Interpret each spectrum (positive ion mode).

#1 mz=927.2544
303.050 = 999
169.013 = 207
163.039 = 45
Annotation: Not annotated. CE 27.5.

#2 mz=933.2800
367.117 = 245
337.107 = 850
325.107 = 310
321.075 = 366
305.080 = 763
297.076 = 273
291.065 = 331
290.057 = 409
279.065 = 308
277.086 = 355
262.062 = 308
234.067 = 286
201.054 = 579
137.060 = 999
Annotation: No confident match or formula. CE 27.5.

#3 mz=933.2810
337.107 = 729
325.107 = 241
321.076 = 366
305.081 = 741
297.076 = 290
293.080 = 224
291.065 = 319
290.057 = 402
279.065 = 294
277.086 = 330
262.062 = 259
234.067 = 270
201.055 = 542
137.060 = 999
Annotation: No confident match or formula. CE 27.5.

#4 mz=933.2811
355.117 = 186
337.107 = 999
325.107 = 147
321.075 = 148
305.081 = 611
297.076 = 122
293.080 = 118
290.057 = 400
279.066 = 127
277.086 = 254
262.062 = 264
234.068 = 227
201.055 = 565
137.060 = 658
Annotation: No annotation. CE 27.5.

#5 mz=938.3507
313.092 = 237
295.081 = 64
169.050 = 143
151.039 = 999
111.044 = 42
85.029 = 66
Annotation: Unassigned. CE 27.5.

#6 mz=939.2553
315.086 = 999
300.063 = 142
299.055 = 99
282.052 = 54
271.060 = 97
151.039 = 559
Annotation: Unknown. CE 27.5.

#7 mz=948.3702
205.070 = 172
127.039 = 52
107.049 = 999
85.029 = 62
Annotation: Likely formula C42H58O23 ([M+NH4]+, ion C42H62NO23+). CE 27.5.
Peak formulas, by exact mass: 205.070: C8H13O6+; 127.039: C6H7O3+; 107.049: C7H7O+; 85.029: C4H5O2+
Structure candidates for C42H58O23 [M+NH4]+, most likely first: Gymnoside III, CC(=O)OCC1OC(OC(CC(=O)OCc2ccc(OC3OC(CO)C(O)C(O)C3O)cc2)(CC(C)C)C(=O)OCc2ccc(OC3OC(CO)C(O)C(O)C3O)cc2)C(O)C(O)C1O 0.18; other 0.82

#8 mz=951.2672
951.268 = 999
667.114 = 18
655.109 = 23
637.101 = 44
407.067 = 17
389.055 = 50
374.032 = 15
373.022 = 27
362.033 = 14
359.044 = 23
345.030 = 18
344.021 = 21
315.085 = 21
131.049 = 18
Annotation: Unassigned. CE 27.5.

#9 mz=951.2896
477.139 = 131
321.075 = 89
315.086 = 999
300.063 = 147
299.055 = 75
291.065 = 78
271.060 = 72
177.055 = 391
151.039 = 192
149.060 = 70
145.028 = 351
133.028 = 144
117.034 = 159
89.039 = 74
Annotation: Unknown. CE 27.5.

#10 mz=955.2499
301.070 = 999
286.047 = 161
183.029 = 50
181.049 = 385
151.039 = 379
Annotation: Unassigned. CE 27.5.

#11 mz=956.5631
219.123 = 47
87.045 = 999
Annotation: Not annotated. CE 27.5.

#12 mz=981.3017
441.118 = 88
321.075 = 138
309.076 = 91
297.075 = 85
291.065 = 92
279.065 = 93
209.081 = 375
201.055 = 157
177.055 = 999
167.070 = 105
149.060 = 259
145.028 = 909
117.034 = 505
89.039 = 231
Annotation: Ion formula C48H53O22+; adduct and structure open. CE 27.5.
Peak formulas, by exact mass: 441.118: C23H21O9+; 321.075: C19H13O5+; 309.076: C18H13O5+; 297.075: C17H13O5+; 291.065: C18H11O4+; 279.065: C17H11O4+; 209.081: C11H13O4+; 201.055: C12H9O3+; 177.055: C10H9O3+; 167.070: C9H11O3+; 149.060: C9H9O2+; 145.028: C9H5O2+; 117.034: C8H5O+; 89.039: C7H5+

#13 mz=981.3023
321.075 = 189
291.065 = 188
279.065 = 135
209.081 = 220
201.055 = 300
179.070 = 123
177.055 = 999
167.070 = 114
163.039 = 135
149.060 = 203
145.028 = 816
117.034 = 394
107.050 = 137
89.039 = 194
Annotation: Ion formula C48H53O22+; adduct and structure open. CE 27.5.
Peak formulas, by exact mass: 321.075: C19H13O5+; 291.065: C18H11O4+; 279.065: C17H11O4+; 209.081: C11H13O4+; 201.055: C12H9O3+; 179.070: C10H11O3+; 177.055: C10H9O3+; 167.070: C9H11O3+; 163.039: C9H7O3+; 149.060: C9H9O2+; 145.028: C9H5O2+; 117.034: C8H5O+; 107.050: C7H7O+; 89.039: C7H5+

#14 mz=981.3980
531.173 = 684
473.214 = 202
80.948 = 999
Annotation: No confident match or formula. CE 27.5.

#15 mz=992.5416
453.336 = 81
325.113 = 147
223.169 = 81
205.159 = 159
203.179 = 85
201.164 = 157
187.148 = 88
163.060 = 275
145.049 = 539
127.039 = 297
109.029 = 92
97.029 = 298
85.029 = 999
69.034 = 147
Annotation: Likely formula C48H78O20 ([M+NH4]+, ion C48H82NO20+). CE 27.5.
Peak formulas, by exact mass: 453.336: C30H45O3+; 325.113: C12H21O10+; 223.169: C14H23O2+; 205.159: C14H21O+; 203.179: C15H23+; 201.164: C15H21+; 187.148: C14H19+; 163.060: C6H11O5+; 145.049: C6H9O4+; 127.039: C6H7O3+; 109.029: C6H5O2+; 97.029: C5H5O2+; 85.029: C4H5O2+; 69.034: C4H5O+

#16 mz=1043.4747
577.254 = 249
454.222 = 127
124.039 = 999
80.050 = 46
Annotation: No annotation. CE 27.5.

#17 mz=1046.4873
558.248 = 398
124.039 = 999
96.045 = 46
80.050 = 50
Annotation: Unknown. CE 27.5.

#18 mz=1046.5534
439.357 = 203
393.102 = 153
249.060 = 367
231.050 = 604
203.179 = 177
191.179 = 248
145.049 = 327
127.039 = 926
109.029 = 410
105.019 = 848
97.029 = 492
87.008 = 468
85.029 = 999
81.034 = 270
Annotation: Likely formula C51H80O21 ([M+NH4]+, ion C51H84NO21+). CE 27.5.
Peak formulas, by exact mass: 439.357: C30H47O2+; 393.102: C15H21O12+; 249.060: C9H13O8+; 231.050: C9H11O7+; 203.179: C15H23+; 191.179: C14H23+; 145.049: C6H9O4+; 127.039: C6H7O3+; 109.029: C6H5O2+; 105.019: C3H5O4+; 97.029: C5H5O2+; 87.008: C3H3O3+; 85.029: C4H5O2+; 81.034: C5H5O+

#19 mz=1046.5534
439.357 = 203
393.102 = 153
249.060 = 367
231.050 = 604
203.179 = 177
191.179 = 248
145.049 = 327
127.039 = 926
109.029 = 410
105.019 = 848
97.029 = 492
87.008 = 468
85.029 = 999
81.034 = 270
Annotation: Likely formula C51H80O21 ([M+NH4]+, ion C51H84NO21+). CE 27.5.
Peak formulas, by exact mass: 439.357: C30H47O2+; 393.102: C15H21O12+; 249.060: C9H13O8+; 231.050: C9H11O7+; 203.179: C15H23+; 191.179: C14H23+; 145.049: C6H9O4+; 127.039: C6H7O3+; 109.029: C6H5O2+; 105.019: C3H5O4+; 97.029: C5H5O2+; 87.008: C3H3O3+; 85.029: C4H5O2+; 81.034: C5H5O+

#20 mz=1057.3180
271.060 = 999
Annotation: Unassigned. CE 27.5.

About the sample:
Source given for the study: Scutellaria barbata
Instrument: Q Exactive
Dataset: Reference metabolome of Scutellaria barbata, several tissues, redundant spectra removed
